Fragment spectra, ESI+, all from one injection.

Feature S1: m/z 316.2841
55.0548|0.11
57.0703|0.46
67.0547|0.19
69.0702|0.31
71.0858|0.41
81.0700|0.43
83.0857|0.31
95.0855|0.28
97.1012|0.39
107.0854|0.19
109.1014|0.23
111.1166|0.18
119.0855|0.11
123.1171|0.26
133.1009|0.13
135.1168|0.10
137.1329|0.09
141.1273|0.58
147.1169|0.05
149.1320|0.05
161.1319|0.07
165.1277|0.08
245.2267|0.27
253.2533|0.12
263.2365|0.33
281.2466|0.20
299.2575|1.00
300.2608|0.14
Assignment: The ion is C18H38NO3+. Likely class: Fatty Acyls. tR 425 s.
Peaks:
m/z 299.2575 C18H35O3+ (NH3 lost)
m/z 281.2466 C18H33O2+ (H2O + NH3 lost)
m/z 263.2365 C18H31O+ (2 H2O + NH3 lost)
m/z 253.2533 C17H33O+ (CH5NO2 lost)
m/z 245.2267 C18H29+ (H9NO3 lost)
m/z 165.1277 C11H17O+
m/z 161.1319 C12H17+
m/z 149.1320 C11H17+
m/z 147.1169 C11H15+
m/z 141.1273 C9H17O+
m/z 137.1329 C10H17+
m/z 135.1168 C10H15+
m/z 133.1009 C10H13+
m/z 123.1171 C9H15+
m/z 119.0855 C9H11+
m/z 111.1166 C8H15+
m/z 109.1014 C8H13+
m/z 107.0854 C8H11+
m/z 97.1012 C7H13+
m/z 95.0855 C7H11+
m/z 83.0857 C6H11+
m/z 81.0700 C6H9+
m/z 71.0858 C5H11+
m/z 69.0702 C5H9+
m/z 67.0547 C5H7+
m/z 57.0703 C4H9+
m/z 55.0548 C4H7+

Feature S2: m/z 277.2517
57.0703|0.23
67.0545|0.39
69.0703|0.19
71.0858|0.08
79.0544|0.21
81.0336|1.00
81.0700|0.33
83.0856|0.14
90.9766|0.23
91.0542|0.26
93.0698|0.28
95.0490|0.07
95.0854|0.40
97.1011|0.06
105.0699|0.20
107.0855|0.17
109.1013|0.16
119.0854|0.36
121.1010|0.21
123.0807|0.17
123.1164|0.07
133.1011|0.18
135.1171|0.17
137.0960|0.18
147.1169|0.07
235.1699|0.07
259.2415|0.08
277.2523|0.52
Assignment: The ion is C19H33O+. tR 421 s.
Peaks:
m/z 277.2523 precursor
m/z 259.2415 C19H31+ (H2O lost)
m/z 147.1169 C11H15+
m/z 137.0960 C9H13O+
m/z 135.1171 C10H15+
m/z 133.1011 C10H13+
m/z 123.1164 C9H15+
m/z 123.0807 C8H11O+
m/z 121.1010 C9H13+
m/z 119.0854 C9H11+
m/z 109.1013 C8H13+
m/z 107.0855 C8H11+
m/z 105.0699 C8H9+
m/z 97.1011 C7H13+
m/z 95.0854 C7H11+
m/z 95.0490 C6H7O+
m/z 93.0698 C7H9+
m/z 91.0542 C7H7+
m/z 83.0856 C6H11+
m/z 81.0700 C6H9+
m/z 81.0336 C5H5O+
m/z 79.0544 C6H7+
m/z 71.0858 C5H11+
m/z 69.0703 C5H9+
m/z 67.0545 C5H7+
m/z 57.0703 C4H9+

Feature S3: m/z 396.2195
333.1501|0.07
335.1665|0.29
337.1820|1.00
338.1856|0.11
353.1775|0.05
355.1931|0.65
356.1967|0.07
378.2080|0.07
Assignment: Formula only (level 4): ion C21H34NO4S+; adduct uncertain. tR 414 s.
Peaks:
m/z 378.2080 C21H32NO3S+ (H2O lost)
m/z 355.1931 C19H31O4S+ (C2H3N lost)
m/z 353.1775 C19H29O4S+ (C2H5N lost)
m/z 337.1820 C19H29O3S+ (C2H5NO lost)
m/z 335.1665 C19H27O3S+ (C2H7NO lost)
m/z 333.1501 C19H25O3S+ (C2H9NO lost)

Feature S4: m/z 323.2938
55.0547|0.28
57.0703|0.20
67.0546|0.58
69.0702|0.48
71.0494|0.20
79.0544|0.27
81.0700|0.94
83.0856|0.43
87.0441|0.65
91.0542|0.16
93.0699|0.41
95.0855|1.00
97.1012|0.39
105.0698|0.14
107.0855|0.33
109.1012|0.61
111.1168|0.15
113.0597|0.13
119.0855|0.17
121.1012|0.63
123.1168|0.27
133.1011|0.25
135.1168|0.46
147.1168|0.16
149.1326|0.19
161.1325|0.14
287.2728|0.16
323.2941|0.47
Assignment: The ion is C21H39O2+. Likely class: Fatty Acyls. tR 424 s.
Peaks:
m/z 323.2941 precursor
m/z 287.2728 C21H35+ (2 H2O lost)
m/z 161.1325 C12H17+
m/z 149.1326 C11H17+
m/z 147.1168 C11H15+
m/z 135.1168 C10H15+
m/z 133.1011 C10H13+
m/z 123.1168 C9H15+
m/z 121.1012 C9H13+
m/z 119.0855 C9H11+
m/z 113.0597 C6H9O2+
m/z 111.1168 C8H15+
m/z 109.1012 C8H13+
m/z 107.0855 C8H11+
m/z 105.0698 C8H9+
m/z 97.1012 C7H13+
m/z 95.0855 C7H11+
m/z 93.0699 C7H9+
m/z 91.0542 C7H7+
m/z 87.0441 C4H7O2+
m/z 83.0856 C6H11+
m/z 81.0700 C6H9+
m/z 79.0544 C6H7+
m/z 71.0494 C4H7O+
m/z 69.0702 C5H9+
m/z 67.0546 C5H7+
m/z 57.0703 C4H9+
m/z 55.0547 C4H7+

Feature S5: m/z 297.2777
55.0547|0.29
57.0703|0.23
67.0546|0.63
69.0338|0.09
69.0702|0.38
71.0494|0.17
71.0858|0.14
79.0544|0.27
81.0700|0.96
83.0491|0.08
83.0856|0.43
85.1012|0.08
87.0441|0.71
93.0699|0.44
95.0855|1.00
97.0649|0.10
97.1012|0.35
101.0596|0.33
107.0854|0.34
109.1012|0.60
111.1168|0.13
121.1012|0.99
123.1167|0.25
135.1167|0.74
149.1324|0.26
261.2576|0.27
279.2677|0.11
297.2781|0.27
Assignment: C19H37O2+; most likely C19H36O2 as [M+H]+. No structure assigned. tR 416 s.
Peaks:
m/z 297.2781 precursor
m/z 279.2677 C19H35O+ (H2O lost)
m/z 261.2576 C19H33+ (2 H2O lost)
m/z 149.1324 C11H17+
m/z 135.1167 C10H15+
m/z 123.1167 C9H15+
m/z 121.1012 C9H13+
m/z 111.1168 C8H15+
m/z 109.1012 C8H13+
m/z 107.0854 C8H11+
m/z 101.0596 C5H9O2+
m/z 97.1012 C7H13+
m/z 97.0649 C6H9O+
m/z 95.0855 C7H11+
m/z 93.0699 C7H9+
m/z 87.0441 C4H7O2+
m/z 85.1012 C6H13+
m/z 83.0856 C6H11+
m/z 83.0491 C5H7O+
m/z 81.0700 C6H9+
m/z 79.0544 C6H7+
m/z 71.0858 C5H11+
m/z 71.0494 C4H7O+
m/z 69.0702 C5H9+
m/z 69.0338 C4H5O+
m/z 67.0546 C5H7+
m/z 57.0703 C4H9+
m/z 55.0547 C4H7+

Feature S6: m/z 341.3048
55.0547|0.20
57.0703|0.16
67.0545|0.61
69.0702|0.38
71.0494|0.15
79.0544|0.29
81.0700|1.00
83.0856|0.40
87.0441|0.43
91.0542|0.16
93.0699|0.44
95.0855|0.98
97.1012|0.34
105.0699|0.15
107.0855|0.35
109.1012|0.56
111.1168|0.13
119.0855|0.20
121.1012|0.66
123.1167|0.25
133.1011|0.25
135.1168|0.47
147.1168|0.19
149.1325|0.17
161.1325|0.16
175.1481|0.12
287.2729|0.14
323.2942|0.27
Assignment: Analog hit: FA 22:1 | [M+H]+ | delta +1.9793 | +O -CH2. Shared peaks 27, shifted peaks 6. So [M+H]+ of C21H40O3. The formula is firmer than the structure. tR 424 s.
Peaks:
m/z 323.2942 C21H39O2+ (H2O lost)
m/z 149.1325 C11H17+
m/z 135.1168 C10H15+
m/z 123.1167 C9H15+
m/z 121.1012 C9H13+
m/z 111.1168 C8H15+
m/z 109.1012 C8H13+
m/z 107.0855 C8H11+
m/z 97.1012 C7H13+
m/z 95.0855 C7H11+
m/z 93.0699 C7H9+
m/z 87.0441 C4H7O2+
m/z 83.0856 C6H11+
m/z 81.0700 C6H9+
m/z 79.0544 C6H7+
m/z 71.0494 C4H7O+
m/z 69.0702 C5H9+
m/z 67.0545 C5H7+
m/z 57.0703 C4H9+
m/z 55.0547 C4H7+

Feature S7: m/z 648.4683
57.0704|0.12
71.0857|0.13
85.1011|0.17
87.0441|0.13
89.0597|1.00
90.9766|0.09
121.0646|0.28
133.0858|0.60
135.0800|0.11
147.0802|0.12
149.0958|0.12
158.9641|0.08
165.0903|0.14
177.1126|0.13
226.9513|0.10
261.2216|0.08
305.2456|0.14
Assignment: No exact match. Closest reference: Nonoxynol-9, CCCCCCCCCc1ccc(OCCOCCOCCOCCOCCOCCOCCOCCOCCO)cc1 ([M+NH4]+ 634.4525), shifted by +14.0157 (+CH2). (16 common, 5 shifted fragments) So [M+NH4]+ of C34H62O10. Probably one more CH2 (methylated form or homolog); the site is not known. The formula is firmer than the structure. tR 422 s.
Peaks:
m/z 261.2216 C18H29O+
m/z 165.0903 C10H13O2+
m/z 149.0958 C10H13O+
m/z 147.0802 C10H11O+
m/z 135.0800 C9H11O+
m/z 121.0646 C8H9O+
m/z 87.0441 C4H7O2+
m/z 85.1011 C6H13+
m/z 71.0857 C5H11+
m/z 57.0704 C4H9+

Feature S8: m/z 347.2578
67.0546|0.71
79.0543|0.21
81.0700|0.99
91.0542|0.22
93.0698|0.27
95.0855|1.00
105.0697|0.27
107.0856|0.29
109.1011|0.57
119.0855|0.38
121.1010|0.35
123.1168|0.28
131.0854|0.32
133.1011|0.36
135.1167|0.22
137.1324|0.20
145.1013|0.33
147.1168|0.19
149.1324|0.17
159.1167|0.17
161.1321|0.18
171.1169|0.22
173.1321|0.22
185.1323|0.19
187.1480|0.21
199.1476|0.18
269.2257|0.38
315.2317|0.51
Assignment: Precursor ion composition C22H35O3+; no structure assigned. tR 422 s.
Peaks:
m/z 315.2317 C21H31O2+ (CH4O lost)
m/z 269.2257 C20H29+ (C2H6O3 lost)
m/z 199.1476 C15H19+
m/z 187.1480 C14H19+
m/z 185.1323 C14H17+
m/z 173.1321 C13H17+
m/z 171.1169 C13H15+
m/z 161.1321 C12H17+
m/z 159.1167 C12H15+
m/z 149.1324 C11H17+
m/z 147.1168 C11H15+
m/z 145.1013 C11H13+
m/z 137.1324 C10H17+
m/z 135.1167 C10H15+
m/z 133.1011 C10H13+
m/z 131.0854 C10H11+
m/z 123.1168 C9H15+
m/z 121.1010 C9H13+
m/z 119.0855 C9H11+
m/z 109.1011 C8H13+
m/z 107.0856 C8H11+
m/z 105.0697 C8H9+
m/z 95.0855 C7H11+
m/z 93.0698 C7H9+
m/z 91.0542 C7H7+
m/z 81.0700 C6H9+
m/z 79.0543 C6H7+
m/z 67.0546 C5H7+

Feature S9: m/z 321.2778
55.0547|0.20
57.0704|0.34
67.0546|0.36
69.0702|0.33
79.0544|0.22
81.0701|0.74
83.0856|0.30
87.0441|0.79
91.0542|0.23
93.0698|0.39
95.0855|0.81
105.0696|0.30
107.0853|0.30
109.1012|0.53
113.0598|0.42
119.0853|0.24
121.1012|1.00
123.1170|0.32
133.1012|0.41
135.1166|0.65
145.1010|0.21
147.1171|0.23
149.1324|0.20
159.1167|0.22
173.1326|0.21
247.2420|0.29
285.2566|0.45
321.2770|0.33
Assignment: The ion is C21H37O2+. tR 412 s.
Peaks:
m/z 321.2770 precursor
m/z 285.2566 C21H33+ (2 H2O lost)
m/z 247.2420 C18H31+ (C3H6O2 lost)
m/z 173.1326 C13H17+
m/z 159.1167 C12H15+
m/z 149.1324 C11H17+
m/z 147.1171 C11H15+
m/z 145.1010 C11H13+
m/z 135.1166 C10H15+
m/z 133.1012 C10H13+
m/z 123.1170 C9H15+
m/z 121.1012 C9H13+
m/z 119.0853 C9H11+
m/z 113.0598 C6H9O2+
m/z 109.1012 C8H13+
m/z 107.0853 C8H11+
m/z 105.0696 C8H9+
m/z 95.0855 C7H11+
m/z 93.0698 C7H9+
m/z 91.0542 C7H7+
m/z 87.0441 C4H7O2+
m/z 83.0856 C6H11+
m/z 81.0701 C6H9+
m/z 79.0544 C6H7+
m/z 69.0702 C5H9+
m/z 67.0546 C5H7+
m/z 57.0704 C4H9+
m/z 55.0547 C4H7+

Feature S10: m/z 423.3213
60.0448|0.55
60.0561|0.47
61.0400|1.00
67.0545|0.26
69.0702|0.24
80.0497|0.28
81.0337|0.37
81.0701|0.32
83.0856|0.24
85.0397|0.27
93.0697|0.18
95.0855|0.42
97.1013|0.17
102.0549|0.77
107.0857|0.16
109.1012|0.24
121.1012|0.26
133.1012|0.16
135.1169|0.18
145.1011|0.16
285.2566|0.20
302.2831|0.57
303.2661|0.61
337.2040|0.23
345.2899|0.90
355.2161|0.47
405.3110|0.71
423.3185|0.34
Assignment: Tentative composition C24H43N2O4+. tR 423 s.
Peaks:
m/z 423.3185 precursor
m/z 405.3110 C24H41N2O3+ (H2O lost)
m/z 345.2899 C22H37N2O+ (C2H6O3 lost)
m/z 302.2831 C21H36N+
m/z 285.2566 C21H33+
m/z 145.1011 C11H13+
m/z 135.1169 C10H15+
m/z 133.1012 C10H13+
m/z 121.1012 C9H13+
m/z 109.1012 C8H13+
m/z 107.0857 C8H11+
m/z 102.0549 C4H8NO2+
m/z 97.1013 C7H13+
m/z 95.0855 C7H11+
m/z 93.0697 C7H9+
m/z 85.0397 C3H5N2O+
m/z 83.0856 C6H11+
m/z 81.0701 C6H9+
m/z 81.0337 C5H5O+
m/z 80.0497 C5H6N+
m/z 69.0702 C5H9+
m/z 67.0545 C5H7+
m/z 60.0448 C2H6NO+

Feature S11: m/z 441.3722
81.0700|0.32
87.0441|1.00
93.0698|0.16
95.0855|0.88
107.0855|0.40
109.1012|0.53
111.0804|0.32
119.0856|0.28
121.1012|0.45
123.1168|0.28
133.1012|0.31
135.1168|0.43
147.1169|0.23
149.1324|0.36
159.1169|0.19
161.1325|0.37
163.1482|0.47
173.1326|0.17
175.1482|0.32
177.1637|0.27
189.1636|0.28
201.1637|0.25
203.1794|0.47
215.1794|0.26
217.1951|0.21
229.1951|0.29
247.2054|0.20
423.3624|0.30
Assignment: The ion is C30H49O2+. Likely class: Prenol lipids. tR 426 s.
Peaks:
m/z 423.3624 C30H47O+ (H2O lost)
m/z 247.2054 C17H27O+
m/z 229.1951 C17H25+
m/z 217.1951 C16H25+
m/z 215.1794 C16H23+
m/z 203.1794 C15H23+
m/z 201.1637 C15H21+
m/z 189.1636 C14H21+
m/z 177.1637 C13H21+
m/z 175.1482 C13H19+
m/z 173.1326 C13H17+
m/z 163.1482 C12H19+
m/z 161.1325 C12H17+
m/z 159.1169 C12H15+
m/z 149.1324 C11H17+
m/z 147.1169 C11H15+
m/z 135.1168 C10H15+
m/z 133.1012 C10H13+
m/z 123.1168 C9H15+
m/z 121.1012 C9H13+
m/z 119.0856 C9H11+
m/z 111.0804 C7H11O+
m/z 109.1012 C8H13+
m/z 107.0855 C8H11+
m/z 95.0855 C7H11+
m/z 93.0698 C7H9+
m/z 87.0441 C4H7O2+
m/z 81.0700 C6H9+

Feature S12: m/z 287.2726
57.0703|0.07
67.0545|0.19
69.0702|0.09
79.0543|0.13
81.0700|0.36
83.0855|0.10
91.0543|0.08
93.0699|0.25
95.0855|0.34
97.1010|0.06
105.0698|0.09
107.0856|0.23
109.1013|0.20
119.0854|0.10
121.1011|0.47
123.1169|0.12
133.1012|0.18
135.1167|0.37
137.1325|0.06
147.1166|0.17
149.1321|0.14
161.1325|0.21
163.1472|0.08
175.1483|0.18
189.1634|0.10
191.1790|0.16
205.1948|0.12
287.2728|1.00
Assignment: The ion is C21H35+. tR 425 s.
Peaks:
m/z 287.2728 precursor
m/z 205.1948 C15H25+ (C6H10 lost)
m/z 191.1790 C14H23+ (C7H12 lost)
m/z 189.1634 C14H21+ (C7H14 lost)
m/z 175.1483 C13H19+
m/z 163.1472 C12H19+
m/z 161.1325 C12H17+
m/z 149.1321 C11H17+
m/z 147.1166 C11H15+
m/z 137.1325 C10H17+
m/z 135.1167 C10H15+
m/z 133.1012 C10H13+
m/z 123.1169 C9H15+
m/z 121.1011 C9H13+
m/z 119.0854 C9H11+
m/z 109.1013 C8H13+
m/z 107.0856 C8H11+
m/z 105.0698 C8H9+
m/z 97.1010 C7H13+
m/z 95.0855 C7H11+
m/z 93.0699 C7H9+
m/z 91.0543 C7H7+
m/z 83.0855 C6H11+
m/z 81.0700 C6H9+
m/z 79.0543 C6H7+
m/z 69.0702 C5H9+
m/z 67.0545 C5H7+
m/z 57.0703 C4H9+

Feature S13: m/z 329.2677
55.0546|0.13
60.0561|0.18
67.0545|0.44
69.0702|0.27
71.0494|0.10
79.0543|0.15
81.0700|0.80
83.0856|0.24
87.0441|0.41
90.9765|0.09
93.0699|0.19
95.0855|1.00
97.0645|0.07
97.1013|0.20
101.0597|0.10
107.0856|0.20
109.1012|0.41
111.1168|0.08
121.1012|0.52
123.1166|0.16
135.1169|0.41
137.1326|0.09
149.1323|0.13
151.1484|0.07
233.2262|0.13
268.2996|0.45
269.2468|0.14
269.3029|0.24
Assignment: C19H37O4+; most likely C19H36O4 as [M+H]+. No structure assigned. Likely class: Fatty Acyls. tR 410 s.
Peaks:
m/z 269.2468 C17H33O2+ (C2H4O2 lost)
m/z 233.2262 C17H29+ (C2H8O4 lost)
m/z 151.1484 C11H19+
m/z 149.1323 C11H17+
m/z 137.1326 C10H17+
m/z 135.1169 C10H15+
m/z 123.1166 C9H15+
m/z 121.1012 C9H13+
m/z 111.1168 C8H15+
m/z 109.1012 C8H13+
m/z 107.0856 C8H11+
m/z 101.0597 C5H9O2+
m/z 97.1013 C7H13+
m/z 97.0645 C6H9O+
m/z 95.0855 C7H11+
m/z 93.0699 C7H9+
m/z 87.0441 C4H7O2+
m/z 83.0856 C6H11+
m/z 81.0700 C6H9+
m/z 79.0543 C6H7+
m/z 71.0494 C4H7O+
m/z 69.0702 C5H9+
m/z 67.0545 C5H7+
m/z 55.0546 C4H7+

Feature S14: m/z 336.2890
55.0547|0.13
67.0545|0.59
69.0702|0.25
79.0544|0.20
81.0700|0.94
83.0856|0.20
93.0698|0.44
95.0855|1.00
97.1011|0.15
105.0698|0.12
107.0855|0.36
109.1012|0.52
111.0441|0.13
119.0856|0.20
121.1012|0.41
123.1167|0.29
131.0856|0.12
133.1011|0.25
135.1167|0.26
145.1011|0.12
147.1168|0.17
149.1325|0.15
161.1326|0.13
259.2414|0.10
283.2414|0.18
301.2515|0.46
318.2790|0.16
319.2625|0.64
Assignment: The ion is C21H38NO2+. tR 429 s.
Peaks:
m/z 319.2625 C21H35O2+ (NH3 lost)
m/z 318.2790 C21H36NO+ (H2O lost)
m/z 301.2515 C21H33O+ (H2O + NH3 lost)
m/z 283.2414 C21H31+ (2 H2O + NH3 lost)
m/z 259.2414 C19H31+ (C2H7NO2 lost)
m/z 161.1326 C12H17+
m/z 149.1325 C11H17+
m/z 147.1168 C11H15+
m/z 145.1011 C11H13+
m/z 135.1167 C10H15+
m/z 133.1011 C10H13+
m/z 131.0856 C10H11+
m/z 123.1167 C9H15+
m/z 121.1012 C9H13+
m/z 119.0856 C9H11+
m/z 111.0441 C6H7O2+
m/z 109.1012 C8H13+
m/z 107.0855 C8H11+
m/z 105.0698 C8H9+
m/z 97.1011 C7H13+
m/z 95.0855 C7H11+
m/z 93.0698 C7H9+
m/z 83.0856 C6H11+
m/z 81.0700 C6H9+
m/z 79.0544 C6H7+
m/z 69.0702 C5H9+
m/z 67.0545 C5H7+
m/z 55.0547 C4H7+

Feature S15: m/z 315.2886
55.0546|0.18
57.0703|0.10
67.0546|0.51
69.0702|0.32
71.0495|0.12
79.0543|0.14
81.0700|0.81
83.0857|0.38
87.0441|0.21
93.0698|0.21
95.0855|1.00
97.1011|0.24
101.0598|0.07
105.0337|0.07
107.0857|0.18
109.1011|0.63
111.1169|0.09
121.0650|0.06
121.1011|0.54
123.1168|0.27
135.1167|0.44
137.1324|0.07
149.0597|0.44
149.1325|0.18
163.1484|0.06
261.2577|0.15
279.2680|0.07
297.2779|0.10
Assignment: C19H39O3+; most likely C19H38O3 as [M+H]+. No structure assigned. tR 416 s.
Peaks:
m/z 297.2779 C19H37O2+ (H2O lost)
m/z 279.2680 C19H35O+ (2 H2O lost)
m/z 261.2577 C19H33+ (3 H2O lost)
m/z 163.1484 C12H19+
m/z 149.1325 C11H17+
m/z 137.1324 C10H17+
m/z 135.1167 C10H15+
m/z 123.1168 C9H15+
m/z 121.1011 C9H13+
m/z 111.1169 C8H15+
m/z 109.1011 C8H13+
m/z 107.0857 C8H11+
m/z 101.0598 C5H9O2+
m/z 97.1011 C7H13+
m/z 95.0855 C7H11+
m/z 93.0698 C7H9+
m/z 87.0441 C4H7O2+
m/z 83.0857 C6H11+
m/z 81.0700 C6H9+
m/z 79.0543 C6H7+
m/z 71.0495 C4H7O+
m/z 69.0702 C5H9+
m/z 67.0546 C5H7+
m/z 57.0703 C4H9+
m/z 55.0546 C4H7+

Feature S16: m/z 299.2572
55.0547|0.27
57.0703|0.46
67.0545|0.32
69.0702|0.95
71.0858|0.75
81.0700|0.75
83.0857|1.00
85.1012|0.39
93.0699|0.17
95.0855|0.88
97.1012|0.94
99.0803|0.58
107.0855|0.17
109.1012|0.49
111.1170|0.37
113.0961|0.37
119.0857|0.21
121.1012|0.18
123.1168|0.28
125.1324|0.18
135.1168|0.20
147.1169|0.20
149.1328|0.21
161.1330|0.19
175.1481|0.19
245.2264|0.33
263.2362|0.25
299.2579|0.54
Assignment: The ion is C18H35O3+. tR 419 s.
Peaks:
m/z 299.2579 precursor
m/z 263.2362 C18H31O+ (2 H2O lost)
m/z 245.2264 C18H29+ (3 H2O lost)
m/z 161.1330 C12H17+
m/z 149.1328 C11H17+
m/z 147.1169 C11H15+
m/z 135.1168 C10H15+
m/z 125.1324 C9H17+
m/z 123.1168 C9H15+
m/z 121.1012 C9H13+
m/z 119.0857 C9H11+
m/z 113.0961 C7H13O+
m/z 111.1170 C8H15+
m/z 109.1012 C8H13+
m/z 107.0855 C8H11+
m/z 99.0803 C6H11O+
m/z 97.1012 C7H13+
m/z 95.0855 C7H11+
m/z 93.0699 C7H9+
m/z 85.1012 C6H13+
m/z 83.0857 C6H11+
m/z 81.0700 C6H9+
m/z 71.0858 C5H11+
m/z 69.0702 C5H9+
m/z 67.0545 C5H7+
m/z 57.0703 C4H9+
m/z 55.0547 C4H7+

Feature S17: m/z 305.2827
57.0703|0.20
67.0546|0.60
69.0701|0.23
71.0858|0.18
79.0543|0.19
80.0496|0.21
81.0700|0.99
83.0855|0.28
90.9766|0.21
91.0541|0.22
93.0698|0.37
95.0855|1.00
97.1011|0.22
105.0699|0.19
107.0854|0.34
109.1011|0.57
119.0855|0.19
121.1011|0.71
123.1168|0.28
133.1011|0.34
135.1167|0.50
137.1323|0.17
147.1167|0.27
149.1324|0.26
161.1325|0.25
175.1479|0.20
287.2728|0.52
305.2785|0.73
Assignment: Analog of 2,4,6-Tri-tert-butylphenol (CC(C)(C)c1cc(C(C)(C)C)c(O)c(C(C)(C)C)c1); mass difference +42.0470, +C3H6. (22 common, 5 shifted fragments) So [M+H]+ of C21H36O. The scaffold is a hypothesis. tR 425 s.
Peaks:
m/z 287.2728 C21H35+ (H2O lost)
m/z 175.1479 C13H19+
m/z 161.1325 C12H17+
m/z 149.1324 C11H17+
m/z 147.1167 C11H15+
m/z 137.1323 C10H17+
m/z 135.1167 C10H15+
m/z 133.1011 C10H13+
m/z 123.1168 C9H15+
m/z 121.1011 C9H13+
m/z 119.0855 C9H11+
m/z 109.1011 C8H13+
m/z 107.0854 C8H11+
m/z 105.0699 C8H9+
m/z 97.1011 C7H13+
m/z 95.0855 C7H11+
m/z 93.0698 C7H9+
m/z 91.0541 C7H7+
m/z 83.0855 C6H11+
m/z 81.0700 C6H9+
m/z 79.0543 C6H7+
m/z 69.0701 C5H9+
m/z 67.0546 C5H7+
m/z 57.0703 C4H9+

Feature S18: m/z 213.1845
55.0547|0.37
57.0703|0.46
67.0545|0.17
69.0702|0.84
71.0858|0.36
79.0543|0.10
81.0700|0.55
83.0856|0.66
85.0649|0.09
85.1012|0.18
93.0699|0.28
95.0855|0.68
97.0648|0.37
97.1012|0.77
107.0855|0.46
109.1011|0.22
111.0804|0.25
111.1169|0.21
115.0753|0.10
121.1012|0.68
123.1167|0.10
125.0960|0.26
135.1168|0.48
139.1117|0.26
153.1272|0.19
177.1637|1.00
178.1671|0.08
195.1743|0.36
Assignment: The ion is C13H25O2+. tR 413 s.
Ranked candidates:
13-Hydroxytridecanoic acid, O=C(O)CCCCCCCCCCCCO as [M+H-H2O]+: 0.04
delta-Tridecalactone, CCCCCCCCC1CCCC(=O)O1 as [M+H]+: 0.04
8-hydroxytridecanoic acid, CCCCCC(O)CCCCCCC(=O)O as [M+H-H2O]+: 0.03
not listed: 0.89
Peaks:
m/z 195.1743 C13H23O+ (H2O lost)
m/z 177.1637 C13H21+ (2 H2O lost)
m/z 153.1272 C10H17O+ (C3H8O lost)
m/z 139.1117 C9H15O+ (C4H10O lost)
m/z 135.1168 C10H15+ (C3H10O2 lost)
m/z 125.0960 C8H13O+ (C5H12O lost)
m/z 123.1167 C9H15+ (C4H10O2 lost)
m/z 115.0753 C6H11O2+ (C7H14 lost)
m/z 111.1169 C8H15+
m/z 111.0804 C7H11O+
m/z 109.1011 C8H13+
m/z 107.0855 C8H11+
m/z 97.1012 C7H13+
m/z 97.0648 C6H9O+
m/z 95.0855 C7H11+
m/z 93.0699 C7H9+
m/z 85.1012 C6H13+
m/z 85.0649 C5H9O+
m/z 83.0856 C6H11+
m/z 81.0700 C6H9+
m/z 79.0543 C6H7+
m/z 71.0858 C5H11+
m/z 69.0702 C5H9+
m/z 67.0545 C5H7+
m/z 57.0703 C4H9+
m/z 55.0547 C4H7+

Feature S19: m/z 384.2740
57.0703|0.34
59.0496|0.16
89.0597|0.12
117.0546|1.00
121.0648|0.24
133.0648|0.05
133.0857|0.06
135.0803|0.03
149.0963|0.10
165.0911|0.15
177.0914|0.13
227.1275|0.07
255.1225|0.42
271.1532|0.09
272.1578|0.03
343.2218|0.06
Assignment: C21H38NO5+; most likely C21H34O5 as [M+NH4]+. No structure assigned. Likely class: Benzene and substituted derivatives. tR 426 s.
Ranked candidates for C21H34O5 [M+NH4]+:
COC(=O)COCCOCCOc1ccc(C(C)(C)CC(C)(C)C)cc1 (in silico): 0.17
not listed: 0.83
Peaks:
m/z 271.1532 C14H23O5+
m/z 255.1225 C13H19O5+
m/z 227.1275 C12H19O4+
m/z 177.0914 C11H13O2+
m/z 165.0911 C10H13O2+
m/z 149.0963 C10H13O+
m/z 133.0648 C9H9O+
m/z 121.0648 C8H9O+
m/z 117.0546 C5H9O3+
m/z 59.0496 C3H7O+
m/z 57.0703 C4H9+

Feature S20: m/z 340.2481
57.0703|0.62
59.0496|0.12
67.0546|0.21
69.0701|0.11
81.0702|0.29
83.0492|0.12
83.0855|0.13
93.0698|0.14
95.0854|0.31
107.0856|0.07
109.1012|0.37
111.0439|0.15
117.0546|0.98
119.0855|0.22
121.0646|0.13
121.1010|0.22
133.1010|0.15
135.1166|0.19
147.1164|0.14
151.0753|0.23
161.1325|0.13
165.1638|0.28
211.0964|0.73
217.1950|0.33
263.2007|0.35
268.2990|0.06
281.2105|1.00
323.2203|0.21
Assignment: C19H34NO4+; most likely C19H30O4 as [M+NH4]+. No structure assigned. tR 429 s.
Peaks:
m/z 323.2203 C19H31O4+ (NH3 lost)
m/z 281.2105 C17H29O3+ (C2H5NO lost)
m/z 263.2007 C17H27O2+ (C2H7NO2 lost)
m/z 217.1950 C16H25+
m/z 211.0964 C11H15O4+
m/z 165.1638 C12H21+
m/z 161.1325 C12H17+
m/z 151.0753 C9H11O2+
m/z 147.1164 C11H15+
m/z 135.1166 C10H15+
m/z 133.1010 C10H13+
m/z 121.1010 C9H13+
m/z 121.0646 C8H9O+
m/z 119.0855 C9H11+
m/z 117.0546 C5H9O3+
m/z 111.0439 C6H7O2+
m/z 109.1012 C8H13+
m/z 107.0856 C8H11+
m/z 95.0854 C7H11+
m/z 93.0698 C7H9+
m/z 83.0855 C6H11+
m/z 83.0492 C5H7O+
m/z 81.0702 C6H9+
m/z 69.0701 C5H9+
m/z 67.0546 C5H7+
m/z 59.0496 C3H7O+
m/z 57.0703 C4H9+

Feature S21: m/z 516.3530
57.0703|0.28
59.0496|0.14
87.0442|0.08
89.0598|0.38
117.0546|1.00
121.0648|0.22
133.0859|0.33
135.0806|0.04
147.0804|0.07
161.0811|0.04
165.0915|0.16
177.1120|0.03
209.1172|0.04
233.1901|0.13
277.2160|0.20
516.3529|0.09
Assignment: C27H50NO8+; most likely C27H46O8 as [M+NH4]+. No structure assigned. Likely class: Benzene and substituted derivatives. tR 419 s.
Ranked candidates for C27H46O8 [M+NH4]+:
COC(=O)COCCOCCOCCOCCOCCOc1ccc(C(C)(C)CC(C)(C)C)cc1 (in silico): 0.23
not listed: 0.77
Peaks:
m/z 516.3529 precursor
m/z 277.2160 C18H29O2+
m/z 233.1901 C16H25O+
m/z 209.1172 C12H17O3+
m/z 165.0915 C10H13O2+
m/z 161.0811 C7H13O4+
m/z 147.0804 C10H11O+
m/z 121.0648 C8H9O+
m/z 117.0546 C5H9O3+
m/z 87.0442 C4H7O2+
m/z 59.0496 C3H7O+
m/z 57.0703 C4H9+

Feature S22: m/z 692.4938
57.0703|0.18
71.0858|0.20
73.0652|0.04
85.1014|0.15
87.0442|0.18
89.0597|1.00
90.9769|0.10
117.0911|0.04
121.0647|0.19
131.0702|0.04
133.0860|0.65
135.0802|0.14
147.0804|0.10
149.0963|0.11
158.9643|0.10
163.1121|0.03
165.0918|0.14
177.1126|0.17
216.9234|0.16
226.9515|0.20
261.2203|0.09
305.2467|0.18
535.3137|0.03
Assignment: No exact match. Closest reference: Nonoxynol-9, CCCCCCCCCc1ccc(OCCOCCOCCOCCOCCOCCOCCOCCOCCO)cc1 ([M+NH4]+ 634.4525), shifted by +58.0419 (+C3H6O). (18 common, 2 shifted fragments) Ion C36H70NO11+, neutral C36H66O11. The link is tentative. tR 421 s.
Peaks:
m/z 305.2467 C20H33O2+
m/z 177.1126 C8H17O4+
m/z 165.0918 C10H13O2+
m/z 163.1121 C11H15O+
m/z 149.0963 C10H13O+
m/z 147.0804 C10H11O+
m/z 135.0802 C9H11O+
m/z 133.0860 C6H13O3+
m/z 131.0702 C6H11O3+
m/z 121.0647 C8H9O+
m/z 89.0597 C4H9O2+
m/z 87.0442 C4H7O2+
m/z 85.1014 C6H13+
m/z 71.0858 C5H11+
m/z 57.0703 C4H9+

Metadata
Sample origin: Homo sapiens
Acquired on: Q Exactive
Preparation in this study: Fecal samples (200 mg in 1 ml) extracted and analysed by C18 reversed-phase UHPLC on a Thermo Q Exactive in positive mode.
Treatment: stored in buffer
Material: stool
Method: C18 RP UHPLC positive, Q Exactive
Project: Neurogerm Core buffer-stored samples.
